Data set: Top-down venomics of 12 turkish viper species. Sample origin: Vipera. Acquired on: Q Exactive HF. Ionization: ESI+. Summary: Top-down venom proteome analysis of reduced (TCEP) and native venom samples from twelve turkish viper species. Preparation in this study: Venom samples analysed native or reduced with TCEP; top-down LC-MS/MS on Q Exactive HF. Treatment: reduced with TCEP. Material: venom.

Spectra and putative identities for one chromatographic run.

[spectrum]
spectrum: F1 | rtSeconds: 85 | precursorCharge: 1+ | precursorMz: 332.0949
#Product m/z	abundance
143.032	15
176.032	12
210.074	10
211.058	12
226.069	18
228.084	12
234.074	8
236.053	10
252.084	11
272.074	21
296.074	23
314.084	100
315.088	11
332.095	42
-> N-acetylneuraminate, C11H19NO9, [M+Na]+, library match (level 2). SMILES CC(=O)NC1C(O)CC(O)(C(=O)O)OC1C(O)C(O)CO Isomers are not excluded.
Fragment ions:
m/z 143.032 C4H8NaO4+
m/z 210.074 C8H13NNaO4+
m/z 211.058 C8H12NaO5+
m/z 226.069 C8H13NNaO5+
m/z 228.084 C8H15NNaO5+
m/z 252.084 C10H15NNaO5+ loss of CH4O4
m/z 272.074 C9H15NNaO7+ loss of C2H4O2
m/z 332.095 C11H19NNaO9+ precursor

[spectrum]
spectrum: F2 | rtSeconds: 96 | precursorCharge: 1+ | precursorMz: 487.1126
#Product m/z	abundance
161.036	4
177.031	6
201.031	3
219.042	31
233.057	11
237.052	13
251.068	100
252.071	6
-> No annotation.

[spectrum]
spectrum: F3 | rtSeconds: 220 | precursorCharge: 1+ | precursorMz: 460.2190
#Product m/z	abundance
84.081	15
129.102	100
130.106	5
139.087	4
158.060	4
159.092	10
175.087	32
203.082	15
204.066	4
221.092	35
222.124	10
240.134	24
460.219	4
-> Ion formula C22H30N5O6+; adduct and structure open. Likely class: Carboxylic acids and derivatives.
Fragment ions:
m/z 84.081 C5H10N+
m/z 159.092 C10H11N2+
m/z 175.087 C10H11N2O+
m/z 203.082 C11H11N2O2+
m/z 204.066 C11H10NO3+
m/z 221.092 C11H13N2O3+
m/z 222.124 C11H16N3O2+
m/z 240.134 C11H18N3O3+
m/z 460.219 C22H30N5O6+ precursor

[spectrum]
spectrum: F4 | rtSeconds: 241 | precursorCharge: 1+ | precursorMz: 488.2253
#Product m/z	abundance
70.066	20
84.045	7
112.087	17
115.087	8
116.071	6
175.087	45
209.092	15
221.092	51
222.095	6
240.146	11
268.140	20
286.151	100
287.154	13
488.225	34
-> C22H30N7O6+; most likely C22H29N7O6 as [M+H]+. No structure assigned.
Structure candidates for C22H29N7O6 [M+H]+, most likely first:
0.21 N=C(N)NCCCC(NC(=O)C1CCC(=O)N1)C(=O)NC(Cc1c[nH]c2ccc(O)cc12)C(=O)O (in silico)
0.79 not listed
Fragment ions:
m/z 70.066 C4H8N+
m/z 84.045 C4H6NO+
m/z 112.087 C5H10N3+
m/z 115.087 C5H11N2O+
m/z 116.071 C5H10NO2+
m/z 175.087 C10H11N2O+
m/z 209.092 C10H13N2O3+
m/z 221.092 C11H13N2O3+
m/z 268.140 C11H18N5O3+
m/z 286.151 C11H20N5O4+
m/z 488.225 C22H30N7O6+ precursor

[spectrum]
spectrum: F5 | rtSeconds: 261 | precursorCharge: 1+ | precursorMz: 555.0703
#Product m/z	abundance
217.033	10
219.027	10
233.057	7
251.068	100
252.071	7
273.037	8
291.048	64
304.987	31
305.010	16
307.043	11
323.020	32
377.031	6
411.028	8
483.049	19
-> No confident match or formula.

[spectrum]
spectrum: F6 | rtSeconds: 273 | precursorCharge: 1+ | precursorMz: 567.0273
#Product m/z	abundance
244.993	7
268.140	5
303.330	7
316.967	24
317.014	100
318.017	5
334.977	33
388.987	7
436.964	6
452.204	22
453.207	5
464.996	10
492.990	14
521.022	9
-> Not annotated.

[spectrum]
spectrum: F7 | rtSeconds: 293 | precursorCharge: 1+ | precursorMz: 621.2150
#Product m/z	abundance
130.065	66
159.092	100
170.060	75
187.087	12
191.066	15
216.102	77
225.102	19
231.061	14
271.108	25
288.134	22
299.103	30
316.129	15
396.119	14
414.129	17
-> C26H33N6O12+; most likely C26H32N6O12 as [M+H]+. No structure assigned. Likely class: Polypeptides.
Structure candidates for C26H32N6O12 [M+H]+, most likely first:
0.16 NC(Cc1c[nH]c2ccccc12)C(=O)NC(CCC(=O)O)C(=O)NC(CC(=O)O)C(=O)NC(CC(=O)O)C(=O)NCC(=O)O (in silico)
0.84 not listed
Fragment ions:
m/z 130.065 C9H8N+
m/z 159.092 C10H11N2+
m/z 170.060 C11H8NO+
m/z 187.087 C11H11N2O+
m/z 191.066 C6H11N2O5+
m/z 216.102 C13H14NO2+
m/z 225.102 C14H13N2O+
m/z 231.061 C8H11N2O6+
m/z 271.108 C15H15N2O3+
m/z 288.134 C15H18N3O3+
m/z 299.103 C16H15N2O4+
m/z 316.129 C16H18N3O4+
m/z 396.119 C18H16N6O5+•
m/z 414.129 C18H18N6O6+•

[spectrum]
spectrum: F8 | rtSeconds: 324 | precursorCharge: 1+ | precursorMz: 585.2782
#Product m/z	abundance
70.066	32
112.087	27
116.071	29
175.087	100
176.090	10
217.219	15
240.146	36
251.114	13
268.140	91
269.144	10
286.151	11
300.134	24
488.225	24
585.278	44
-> C27H37N8O7+; most likely C27H36N8O7 as [M+H]+. No structure assigned. Likely class: Polypeptides.
Structure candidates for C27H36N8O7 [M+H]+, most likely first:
0.21 N=C(N)NCCCC(NC(=O)C1CCC(=O)N1)C(=O)NC(Cc1c[nH]c2ccc(O)cc12)C(=O)N1CCCC1C(=O)O (in silico)
0.79 not listed
Fragment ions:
m/z 70.066 C4H8N+
m/z 112.087 C5H10N3+
m/z 116.071 C5H10NO2+
m/z 175.087 C10H11N2O+
m/z 286.151 C11H20N5O4+
m/z 300.134 C16H18N3O3+
m/z 488.225 C22H30N7O6+ loss of C5H7NO
m/z 585.278 C27H37N8O7+ precursor

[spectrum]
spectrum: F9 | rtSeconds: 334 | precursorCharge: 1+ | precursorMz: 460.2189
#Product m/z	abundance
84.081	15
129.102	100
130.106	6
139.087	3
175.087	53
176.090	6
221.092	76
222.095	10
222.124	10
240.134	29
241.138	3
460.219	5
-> Ion formula C22H30N5O6+; adduct and structure open.
Fragment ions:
m/z 84.081 C5H10N+
m/z 175.087 C10H11N2O+
m/z 221.092 C11H13N2O3+
m/z 222.124 C11H16N3O2+
m/z 240.134 C11H18N3O3+
m/z 460.219 C22H30N5O6+ precursor

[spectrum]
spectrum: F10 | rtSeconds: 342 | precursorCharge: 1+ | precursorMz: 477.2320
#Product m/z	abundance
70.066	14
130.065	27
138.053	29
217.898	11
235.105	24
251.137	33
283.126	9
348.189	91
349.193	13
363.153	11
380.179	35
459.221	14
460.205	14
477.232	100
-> C21H34N4NaO7+; most likely C21H34N4O7 as [M+Na]+. No structure assigned.
Fragment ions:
m/z 70.066 C4H8N+
m/z 130.065 C9H8N+
m/z 138.053 C5H9NNaO2+
m/z 459.221 C21H32N4NaO6+ loss of H2O
m/z 460.205 C21H31N3NaO7+ loss of NH3
m/z 477.232 C21H34N4NaO7+ precursor

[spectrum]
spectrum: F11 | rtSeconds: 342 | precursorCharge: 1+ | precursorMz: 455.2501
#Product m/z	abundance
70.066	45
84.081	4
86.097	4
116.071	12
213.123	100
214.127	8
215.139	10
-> Ion formula C21H35N4O7+; adduct and structure open. Likely class: Polypeptides.
Fragment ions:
m/z 70.066 C4H8N+
m/z 84.081 C5H10N+
m/z 116.071 C5H10NO2+
m/z 213.123 C10H17N2O3+
m/z 215.139 C10H19N2O3+

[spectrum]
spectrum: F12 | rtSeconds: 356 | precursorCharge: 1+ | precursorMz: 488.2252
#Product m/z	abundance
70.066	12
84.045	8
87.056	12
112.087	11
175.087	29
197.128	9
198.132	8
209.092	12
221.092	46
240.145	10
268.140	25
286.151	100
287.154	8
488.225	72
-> C22H30N7O6+; most likely C22H29N7O6 as [M+H]+. No structure assigned.
Structure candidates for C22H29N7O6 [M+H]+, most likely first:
0.21 N=C(N)NCCCC(NC(=O)C1CCC(=O)N1)C(=O)NC(Cc1c[nH]c2ccc(O)cc12)C(=O)O (in silico)
0.79 not listed
Fragment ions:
m/z 70.066 C4H8N+
m/z 84.045 C4H6NO+
m/z 87.056 C3H7N2O+
m/z 112.087 C5H10N3+
m/z 175.087 C10H11N2O+
m/z 197.128 C10H17N2O2+
m/z 209.092 C10H13N2O3+
m/z 221.092 C11H13N2O3+
m/z 268.140 C11H18N5O3+
m/z 286.151 C11H20N5O4+
m/z 488.225 C22H30N7O6+ precursor

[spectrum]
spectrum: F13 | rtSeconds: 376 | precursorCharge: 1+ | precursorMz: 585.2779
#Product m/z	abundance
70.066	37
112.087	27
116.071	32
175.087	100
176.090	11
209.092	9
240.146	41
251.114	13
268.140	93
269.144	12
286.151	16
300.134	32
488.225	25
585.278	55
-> C27H37N8O7+; most likely C27H36N8O7 as [M+H]+. No structure assigned. Likely class: Polypeptides.
Structure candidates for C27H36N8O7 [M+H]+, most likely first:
0.21 N=C(N)NCCCC(NC(=O)C1CCC(=O)N1)C(=O)NC(Cc1c[nH]c2ccc(O)cc12)C(=O)N1CCCC1C(=O)O (in silico)
0.79 not listed
Fragment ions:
m/z 70.066 C4H8N+
m/z 112.087 C5H10N3+
m/z 116.071 C5H10NO2+
m/z 175.087 C10H11N2O+
m/z 209.092 C10H13N2O3+
m/z 286.151 C11H20N5O4+
m/z 488.225 C22H30N7O6+ loss of C5H7NO
m/z 585.278 C27H37N8O7+ precursor

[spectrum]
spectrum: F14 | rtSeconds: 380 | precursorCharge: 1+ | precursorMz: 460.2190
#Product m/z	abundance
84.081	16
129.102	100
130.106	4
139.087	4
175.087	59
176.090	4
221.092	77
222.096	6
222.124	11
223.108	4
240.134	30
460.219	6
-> Ion formula C22H30N5O6+; adduct and structure open. Likely class: Carboxylic acids and derivatives.
Fragment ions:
m/z 84.081 C5H10N+
m/z 175.087 C10H11N2O+
m/z 221.092 C11H13N2O3+
m/z 222.124 C11H16N3O2+
m/z 240.134 C11H18N3O3+
m/z 460.219 C22H30N5O6+ precursor

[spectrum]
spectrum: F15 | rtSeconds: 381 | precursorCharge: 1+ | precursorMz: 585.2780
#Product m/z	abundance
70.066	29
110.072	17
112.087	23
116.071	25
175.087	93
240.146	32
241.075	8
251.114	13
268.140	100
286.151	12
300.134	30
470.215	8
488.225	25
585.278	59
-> C27H37N8O7+; most likely C27H36N8O7 as [M+H]+. No structure assigned. Likely class: Polypeptides.
Structure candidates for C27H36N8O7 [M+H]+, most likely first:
0.21 N=C(N)NCCCC(NC(=O)C1CCC(=O)N1)C(=O)NC(Cc1c[nH]c2ccc(O)cc12)C(=O)N1CCCC1C(=O)O (in silico)
0.79 not listed
Fragment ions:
m/z 70.066 C4H8N+
m/z 110.072 C5H8N3+
m/z 112.087 C5H10N3+
m/z 116.071 C5H10NO2+
m/z 175.087 C10H11N2O+
m/z 286.151 C11H20N5O4+
m/z 300.134 C16H18N3O3+
m/z 470.215 C22H28N7O5+
m/z 488.225 C22H30N7O6+ loss of C5H7NO
m/z 585.278 C27H37N8O7+ precursor

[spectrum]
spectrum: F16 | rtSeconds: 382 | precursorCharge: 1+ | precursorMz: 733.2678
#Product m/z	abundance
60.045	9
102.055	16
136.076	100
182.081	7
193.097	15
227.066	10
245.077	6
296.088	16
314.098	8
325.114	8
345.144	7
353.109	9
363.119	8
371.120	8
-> Ion formula C32H41N6O14+; adduct and structure open. Likely class: Polypeptides.
Fragment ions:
m/z 60.045 C2H6NO+
m/z 102.055 C4H8NO2+
m/z 136.076 C8H10NO+
m/z 182.081 C9H12NO3+
m/z 193.097 C10H13N2O2+
m/z 227.066 C9H11N2O5+
m/z 245.077 C9H13N2O6+
m/z 296.088 C12H14N3O6+
m/z 325.114 C12H21O10+

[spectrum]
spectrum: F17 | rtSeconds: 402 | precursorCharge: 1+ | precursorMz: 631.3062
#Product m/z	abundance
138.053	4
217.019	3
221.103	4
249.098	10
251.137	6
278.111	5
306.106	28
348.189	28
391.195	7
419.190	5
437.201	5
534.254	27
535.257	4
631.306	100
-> C28H44N6NaO9+; most likely C28H44N6O9 as [M+Na]+. No structure assigned. Likely class: Polypeptides.
Fragment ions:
m/z 138.053 C5H9NNaO2+
m/z 534.254 C23H37N5NaO8+ loss of C5H7NO
m/z 631.306 C28H44N6NaO9+ precursor

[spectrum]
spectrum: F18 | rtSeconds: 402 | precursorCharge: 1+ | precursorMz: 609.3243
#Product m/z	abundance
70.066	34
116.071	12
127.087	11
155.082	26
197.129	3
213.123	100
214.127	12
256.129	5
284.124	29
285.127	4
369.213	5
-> C28H45N6O9+; most likely C28H44N6O9 as [M+H]+. No structure assigned.
Fragment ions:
m/z 70.066 C4H8N+
m/z 116.071 C5H10NO2+
m/z 127.087 C6H11N2O+
m/z 155.082 C7H11N2O2+
m/z 213.123 C10H17N2O3+
m/z 256.129 C11H18N3O4+
m/z 284.124 C12H18N3O5+
m/z 369.213 C16H33O9+

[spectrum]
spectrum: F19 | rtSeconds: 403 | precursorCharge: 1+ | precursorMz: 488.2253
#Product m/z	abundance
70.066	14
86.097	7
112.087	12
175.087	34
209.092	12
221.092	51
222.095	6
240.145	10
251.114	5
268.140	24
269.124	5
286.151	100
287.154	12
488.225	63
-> C22H30N7O6+; most likely C22H29N7O6 as [M+H]+. No structure assigned.
Structure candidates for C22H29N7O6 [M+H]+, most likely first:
0.21 N=C(N)NCCCC(NC(=O)C1CCC(=O)N1)C(=O)NC(Cc1c[nH]c2ccc(O)cc12)C(=O)O (in silico)
0.79 not listed
Fragment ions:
m/z 70.066 C4H8N+
m/z 86.097 C5H12N+
m/z 112.087 C5H10N3+
m/z 175.087 C10H11N2O+
m/z 209.092 C10H13N2O3+
m/z 221.092 C11H13N2O3+
m/z 251.114 C11H15N4O3+
m/z 268.140 C11H18N5O3+
m/z 269.124 C11H17N4O4+
m/z 286.151 C11H20N5O4+
m/z 488.225 C22H30N7O6+ precursor

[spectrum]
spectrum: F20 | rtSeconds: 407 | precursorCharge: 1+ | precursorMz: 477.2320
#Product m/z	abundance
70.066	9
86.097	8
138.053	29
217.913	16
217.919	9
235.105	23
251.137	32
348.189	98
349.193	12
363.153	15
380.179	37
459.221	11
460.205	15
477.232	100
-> C21H34N4NaO7+; most likely C21H34N4O7 as [M+Na]+. No structure assigned.
Fragment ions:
m/z 70.066 C4H8N+
m/z 86.097 C5H12N+
m/z 138.053 C5H9NNaO2+
m/z 363.153 C16H24N2NaO6+
m/z 477.232 C21H34N4NaO7+ precursor
